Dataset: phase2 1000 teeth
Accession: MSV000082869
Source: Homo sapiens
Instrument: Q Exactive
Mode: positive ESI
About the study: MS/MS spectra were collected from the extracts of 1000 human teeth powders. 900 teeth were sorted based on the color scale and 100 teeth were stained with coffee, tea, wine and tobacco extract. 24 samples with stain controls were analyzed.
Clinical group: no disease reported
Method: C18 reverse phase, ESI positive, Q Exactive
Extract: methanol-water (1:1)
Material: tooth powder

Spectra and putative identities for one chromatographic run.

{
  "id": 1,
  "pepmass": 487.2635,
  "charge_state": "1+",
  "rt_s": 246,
  "peaks": {"113.0595": [1000, "C6H9O2+"], "129.0544": [270, "C6H9O3+"], "255.1699": [166, "C13H23N2O3+"], "487.2646": [40, "precursor"]}
}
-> C23H39N2O9+; most likely C23H38N2O9 as [M+H]+. No structure assigned. Class: Carboxylic acids and derivatives. Estimated probability 0.97.

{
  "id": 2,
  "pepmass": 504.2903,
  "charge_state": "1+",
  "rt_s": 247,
  "peaks": {"113.0595": [1000, "C6H9O2+"], "129.0544": [255, "C6H9O3+"], "255.1699": [156, "C13H23N2O3+"], "357.2021": [56, "C17H29N2O6+ (C6H13NO3 lost)"], "487.2639": [86, "C23H39N2O9+ (NH3 lost)"]}
}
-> Composition C23H42N3O9+; not identified further. Class: Carboxylic acids and derivatives. Estimated probability 1.00.

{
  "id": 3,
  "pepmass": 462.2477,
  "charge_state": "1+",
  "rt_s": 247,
  "peaks": {"135.0802": [500, "C9H11O+"], "143.0701": [1000, "C7H11O3+"], "173.0959": [138, "C12H13O+"], "191.1063": [51, "C12H15O2+"], "209.1169": [750, "C12H17O3+"], "277.1428": [164, "C16H21O4+ (C9H15NO3 lost)"]}
}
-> C25H36NO7+; most likely C25H32O7 as [M+NH4]+. No structure assigned. Class: Benzene and substituted derivatives. Estimated probability 0.99.
Structure candidates for C25H32O7 [M+NH4]+, most likely first: 0.23 C=C(C)C(=O)OCC(O)COc1ccc(C(C)(C)c2ccc(OCC(O)CO)cc2)cc1 (in silico) | 0.77 other

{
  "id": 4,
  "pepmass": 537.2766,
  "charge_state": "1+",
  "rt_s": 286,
  "peaks": {"113.0595": [102, "C6H9O2+"], "197.0781": [67, "C8H14NaO4+"], "277.1516": [44, "C13H22N2NaO3+"], "449.2614": [49, "C22H38N2NaO6+ (C3H4O3 lost)"], "451.2408": [397, "C21H36N2NaO7+ (C4H6O2 lost)"], "493.2878": [20, "C24H42N2NaO7+ (CO2 lost)"], "537.2774": [1000, "precursor"]}
}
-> C25H42N2NaO9+; most likely C25H42N2O9 as [M+Na]+. No structure assigned. Class: Carboxylic acids and derivatives. Estimated probability 0.94.

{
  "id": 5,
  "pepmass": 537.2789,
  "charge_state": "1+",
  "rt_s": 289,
  "peaks": {"113.0595": [113, "C6H9O2+"], "197.0782": [66, "C8H14NaO4+"], "277.1517": [48, "C13H22N2NaO3+"], "449.2616": [49, "C22H38N2NaO6+ (C3H4O3 lost)"], "451.2408": [397, "C21H36N2NaO7+ (C4H6O2 lost)"], "493.2883": [20, "C24H42N2NaO7+ (CO2 lost)"], "537.2775": [1000, "precursor"]}
}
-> C25H42N2NaO9+; most likely C25H42N2O9 as [M+Na]+. No structure assigned. Estimated probability 0.94.

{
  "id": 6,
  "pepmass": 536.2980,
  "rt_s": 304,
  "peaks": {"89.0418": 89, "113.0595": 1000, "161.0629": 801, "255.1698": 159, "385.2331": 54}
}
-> No annotation.

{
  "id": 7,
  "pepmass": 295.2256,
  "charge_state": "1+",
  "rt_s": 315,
  "peaks": {"79.0543": [163, "C6H7+"], "81.0699": [242, "C6H9+"], "91.0541": [106, "C7H7+"], "93.0698": [317, "C7H9+"], "95.0854": [208, "C7H11+"], "99.0803": [260, "C6H11O+ (C12H20O2 lost)"], "105.0697": [106, "C8H9+ (C10H22O3 lost)"], "107.0854": [234, "C8H11+ (C10H20O3 lost)"], "119.0854": [106, "C9H11+ (C9H20O3 lost)"], "121.1010": [264, "C9H13+ (C9H18O3 lost)"], "133.1009": [102, "C10H13+ (C8H18O3 lost)"], "135.1165": [366, "C10H15+ (C8H16O3 lost)"], "149.1322": [113, "C11H17+ (C7H14O3 lost)"], "151.1115": [120, "C10H15O+ (C8H16O2 lost)"], "161.1322": [120, "C12H17+ (C6H14O3 lost)"], "179.1427": [1000, "C12H19O+ (C6H12O2 lost)"], "217.0233": 174, "277.2155": [392, "C18H29O2+ (H2O lost)"]}
}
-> FA 18:3;O, C18H30O3, [M+H]+ (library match).

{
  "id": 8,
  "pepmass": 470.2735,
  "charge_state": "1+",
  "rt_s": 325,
  "peaks": {"113.0594": [1000, "C6H9O2+"], "123.1164": [133, "C9H15+"], "151.1113": [46, "C10H15O+"], "279.1581": [188, "C16H23O4+ (C8H17NO4 lost)"]}
}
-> C24H40NO8+; most likely C24H36O8 as [M+NH4]+. No structure assigned. Estimated probability 0.92.

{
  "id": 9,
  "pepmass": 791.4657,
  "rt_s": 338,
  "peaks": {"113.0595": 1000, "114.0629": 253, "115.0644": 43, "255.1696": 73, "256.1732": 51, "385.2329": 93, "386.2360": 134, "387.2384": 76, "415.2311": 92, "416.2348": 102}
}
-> Unassigned.

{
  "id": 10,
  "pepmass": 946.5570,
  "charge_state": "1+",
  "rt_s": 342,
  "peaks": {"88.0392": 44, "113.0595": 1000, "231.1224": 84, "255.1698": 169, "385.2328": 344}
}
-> Unassigned.

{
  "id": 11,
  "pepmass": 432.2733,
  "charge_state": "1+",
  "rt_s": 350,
  "peaks": {"121.1010": [42, "C9H13+"], "134.0598": [189, "C8H8NO+"], "148.0754": [45, "C9H10NO+"], "164.0703": [94, "C9H10NO2+"], "252.1587": [119, "C14H22NO3+ (C11H16O2 lost)"], "264.1588": [1000, "C15H22NO3+ (C10H16O2 lost)"], "314.1737": [107, "C19H24NO3+ (C6H14O2 lost)"], "432.2733": [325, "precursor"]}
}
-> Composition C25H38NO5+; not identified further. Estimated probability 0.97.

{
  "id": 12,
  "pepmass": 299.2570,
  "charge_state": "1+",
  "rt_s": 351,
  "peaks": {"81.0699": [1000, "C6H9+"], "83.0855": [566, "C6H11+"], "85.1011": [287, "C6H13+"], "93.0697": [169, "C7H9+"], "95.0854": [953, "C7H11+"], "97.1010": [600, "C7H13+"], "109.1010": [491, "C8H13+ (C10H22O3 lost)"], "111.1166": [308, "C8H15+ (C10H20O3 lost)"], "121.1008": [186, "C9H13+ (C9H22O3 lost)"], "123.1165": [338, "C9H15+ (C9H20O3 lost)"], "133.1009": [225, "C10H13+ (C8H22O3 lost)"], "137.1323": [197, "C10H17+ (C8H18O3 lost)"], "141.1272": [234, "C9H17O+ (C9H18O2 lost)"], "155.1428": [557, "C10H19O+ (C8H16O2 lost)"], "245.2259": [447, "C18H29+ (3 H2O lost)"], "263.2363": [302, "C18H31O+ (2 H2O lost)"], "281.2467": [171, "C18H33O2+ (H2O lost)"], "299.2613": 198}
}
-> Composition C18H35O3+; not identified further. Estimated probability 1.00.
